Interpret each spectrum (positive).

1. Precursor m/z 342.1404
strong (>30%): 61.0289 [C2H5O2+] 85.0286 [C4H5O2+] 91.0390 [C3H7O3+] 97.0285 [C5H5O2+] 127.0390 [C6H7O3+] 145.0496 [C6H9O4+]
medium (5-30%): 69.0338 [C4H5O+] 73.0287 [C3H5O2+] 109.0285 [C6H5O2+] 163.0602 [C6H11O5+]
weak (<5%): 99.0441 [C5H7O2+]
-> C12H24NO10+; most likely C12H20O10 as [M+NH4]+. No structure assigned. Estimated probability 0.94. It comes off at 0.3 min.
Ranked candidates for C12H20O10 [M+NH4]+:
- 11% bis-fructose 2',1:2,1'-dianhydride, OCC1OC2(COC3(CO2)OC(CO)C(O)C3O)C(O)C1O
- 10% OCC1OC(O)C(O)C(O)C1OC1OC2COC(C2O)C1O
- 10% OCC1OC2OCC3(OCC(O)C(O)C3O)OC2C(O)C1O
- 10% OCC1OC2OC3C(OC(CO)C(O)C3O)OC2C(O)C1O
- 9% OCC1OC2OCC3(OC(CO)C(O)C3O)OC2C(O)C1O
- 50% none of these

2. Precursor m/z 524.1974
strong (>30%): 136.0758 165.0547 [C9H9O3+] 182.0813 [C9H12NO3+]
medium (5-30%): 123.0441 [C7H7O2+] 147.0441 [C9H7O2+] 166.0580 183.0846
weak (<5%): 119.0492 [C8H7O+]
-> Level 4: C21H34NO14+. It comes off at 0.3 min.

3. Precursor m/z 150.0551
strong (>30%): 150.0551 [C8H8NO2+ precursor]
medium (5-30%): 67.0546 [C5H7+ (loss of C3HNO2)] 94.0652 [C6H8N+ (loss of C2O2)] 100.0244 106.0652 [C7H8N+ (loss of CO2)] 122.0601 [C7H8NO+ (loss of CO)] 128.0193
weak (<5%): 56.0500 58.0656 59.0734 65.0390 [C5H5+ (loss of C3H3NO2)] 82.0140 84.0446 [C4H6NO+ (loss of C4H2O)] 85.0479 86.9929 89.0598 95.0686 105.0034 108.0444 [C6H6NO+ (loss of C2H2O)] 110.0088 118.0349 123.0633
-> The ion is C8H8NO2+. Estimated probability 1.00. It comes off at 0.4 min.
Ranked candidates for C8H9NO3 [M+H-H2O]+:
- 22% Pyridoxal, Cc1ncc(CO)c(C=O)c1O
- 78% none of these

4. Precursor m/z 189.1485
strong (>30%): 71.0495 [C4H7O+] 111.0805 [C7H11O+ (loss of C3H10O2)] 125.0962 [C8H13O+ (loss of C2H8O2)] 171.1381 [C10H19O2+ (loss of H2O)]
medium (5-30%): 55.0547 [C4H7+] 57.0340 [C3H5O+] 67.0546 [C5H7+] 69.0702 [C5H9+] 79.0545 [C6H7+] 81.0701 [C6H9+] 83.0858 [C6H11+] 85.0650 [C5H9O+] 93.0700 [C7H9+ (loss of C3H12O3)] 97.0648 [C6H9O+ (loss of C4H12O2)] 107.0856 [C8H11+ (loss of C2H10O3)] 109.1013 [C8H13+ (loss of C2H8O3)] 112.0838 117.0546 [C5H9O3+ (loss of C5H12)] 135.1169 [C10H15+ (loss of 3 H2O)] 153.0911 153.1276 [C10H17O+ (loss of 2 H2O)] 171.1017
-> C10H21O3+; most likely C10H20O3 as [M+H]+. No structure assigned. Estimated probability 0.94. It comes off at 1.3 min.

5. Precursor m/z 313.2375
strong (>30%): 67.0546 [C5H7+] 85.1012 [C6H13+] 91.0543 [C7H7+] 93.0701 [C7H9+] 95.0856 [C7H11+] 109.1014 [C8H13+] 113.0961 [C7H13O+] 277.2160 [C18H29O2+ (loss of 2 H2O)] 295.2270 [C18H31O3+ (loss of H2O)]
medium (5-30%): 50.0294 74.0967 81.0703 [C6H9+] 97.0650 [C6H9O+] 157.8204
-> The ion is C18H33O4+. Estimated probability 0.99. It comes off at 4.3 min.

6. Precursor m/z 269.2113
strong (>30%): 71.0859 [C5H11+] 99.0805 [C6H11O+] 135.1167 [C10H15+] 251.2009 [C16H27O2+ (loss of H2O)]
medium (5-30%): 67.0546 [C5H7+] 72.0892 80.9481 81.0701 [C6H9+] 83.0856 [C6H11+] 91.0541 [C7H7+] 93.0699 [C7H9+] 95.0856 [C7H11+] 100.0839 107.0854 [C8H11+] 109.1012 [C8H13+] 117.0910 [C6H13O2+] 119.0856 [C9H11+] 137.0963 [C9H13O+] 153.1275 [C10H17O+] 209.1170 233.1908 [C16H25O+ (loss of 2 H2O)] 269.2123 [C16H29O3+ precursor]
-> The ion is C16H29O3+. Estimated probability 0.97. It comes off at 5.0 min.

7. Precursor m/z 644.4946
strong (>30%): 89.0598 [C4H9O2+] 133.0860 [C6H13O3+]
medium (5-30%): 87.0442 [C4H7O2+] 177.1122 [C8H17O4+]
weak (<5%): 90.0631
-> Level 3: related to the [M+NH4]+ ion of Polidocanol, CCCCCCCCCCCCOCCOCCOCCOCCOCCOCCOCCOCCOCCO, with +C2H4O (+44.0262 Da). Ion C32H70NO11+, neutral C32H66O11. The scaffold is a hypothesis. It comes off at 5.7 min.

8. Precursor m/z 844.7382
strong (>30%): 57.0704 [C4H9+] 67.0546 [C5H7+] 69.0702 [C5H9+] 81.0701 [C6H9+] 95.0856 [C7H11+] 109.1013 [C8H13+] 547.4717
medium (5-30%): 55.0548 [C4H7+] 71.0859 [C5H11+] 79.0545 [C6H7+] 83.0857 [C6H11+] 85.1014 [C6H13+] 93.0700 [C7H9+] 97.1014 [C7H13+] 107.0856 [C8H11+] 119.0856 [C9H11+] 121.1012 [C9H13+] 123.1168 [C9H15+] 135.1170 [C10H15+] 263.2379 [C18H31O+] 285.2426 [C17H33O3+] 549.4861 [C33H66NaO4+]
-> The ion is C51H99NNaO6+. Another ion of the same compound would help confirm this. Estimated probability 0.92. It comes off at 7.4 min.

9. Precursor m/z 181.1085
strong (>30%): 99.0554 [C4H7N2O+ (loss of C4H6N2)] 100.0506 [C3H6N3O+ (loss of C5H7N)] 140.0819 [C6H10N3O+ (loss of C2H3N)]
medium (5-30%): 59.0609 [C2H7N2+] 67.0294 [C3H3N2+] 68.0498 [C4H6N+] 70.0655 [C4H8N+] 83.0242 [C3H3N2O+ (loss of C5H10N2)] 97.0761 [C5H9N2+ (loss of C3H4N2O)] 108.0808 [C7H10N+ (loss of CH3N3O)] 110.0714 [C5H8N3+ (loss of C3H5NO)] 112.0870 [C5H10N3+ (loss of C3H3NO)] 122.0714 [C6H8N3+ (loss of C2H5NO)] 123.0792 123.0917 [C7H11N2+ (loss of CH2N2O)] 136.0873 [C7H10N3+ (loss of CH3NO)] 137.0823 [C6H9N4+ (loss of C2H4O)] 138.1027 [C7H12N3+ (loss of HNCO)] 139.0978 [C6H11N4+ (loss of C2H2O)] 164.1183 165.0775 [C7H9N4O+ (loss of CH4)] 181.1087 [C8H13N4O+ precursor]
-> The ion is C8H13N4O+. Another ion of the same compound would help confirm this. Estimated probability 0.97. It comes off at 8.0 min.

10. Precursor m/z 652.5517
strong (>30%): 57.0704 [C4H9+] 71.0858 [C5H11+] 81.0701 [C6H9+] 264.2687 [C18H34N+] 265.2728 355.2846 [C21H39O4+]
medium (5-30%): 67.0546 [C5H7+] 69.0702 [C5H9+] 83.0857 [C6H11+] 85.1013 [C6H13+] 95.0857 [C7H11+] 97.1013 [C7H13+] 109.1013 [C8H13+] 121.1013 [C9H13+] 127.1118 [C8H15O+] 155.1432 [C10H19O+] 337.2732 [C21H37O3+] 339.2898 [C21H39O3+] 356.2876 463.3788 [C29H51O4+] 491.4087 [C31H55O4+] 492.4137
-> The ion is C39H74NO6+. Estimated probability 0.99. It comes off at 8.1 min.

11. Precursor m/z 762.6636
strong (>30%): 57.0704 [C4H9+] 67.0546 [C5H7+] 71.0858 [C5H11+] 81.0701 [C6H9+] 95.0856 [C7H11+] 109.1013 [C8H13+] 467.4096 [C29H55O4+]
medium (5-30%): 55.0547 [C4H7+] 69.0702 [C5H9+] 79.0544 [C6H7+] 83.0857 [C6H11+] 85.1012 [C6H13+] 93.0701 [C7H9+] 107.0855 [C8H11+] 121.1012 [C9H13+] 123.1167 [C9H15+] 133.1012 [C10H13+] 135.1166 [C10H15+] 147.1168 [C11H15+] 184.0735 [C9H12O4+•] 261.2204 317.2470 [C21H33O2+]
-> C47H88NO6+; most likely C47H84O6 as [M+NH4]+. No structure assigned. Class: Glycerolipids. Estimated probability 0.97. It comes off at 8.1 min.

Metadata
Organism: Homo sapiens
MS platform: Q Exactive
Run details: material: human milk
Keywords: Human milk, Breastmilk
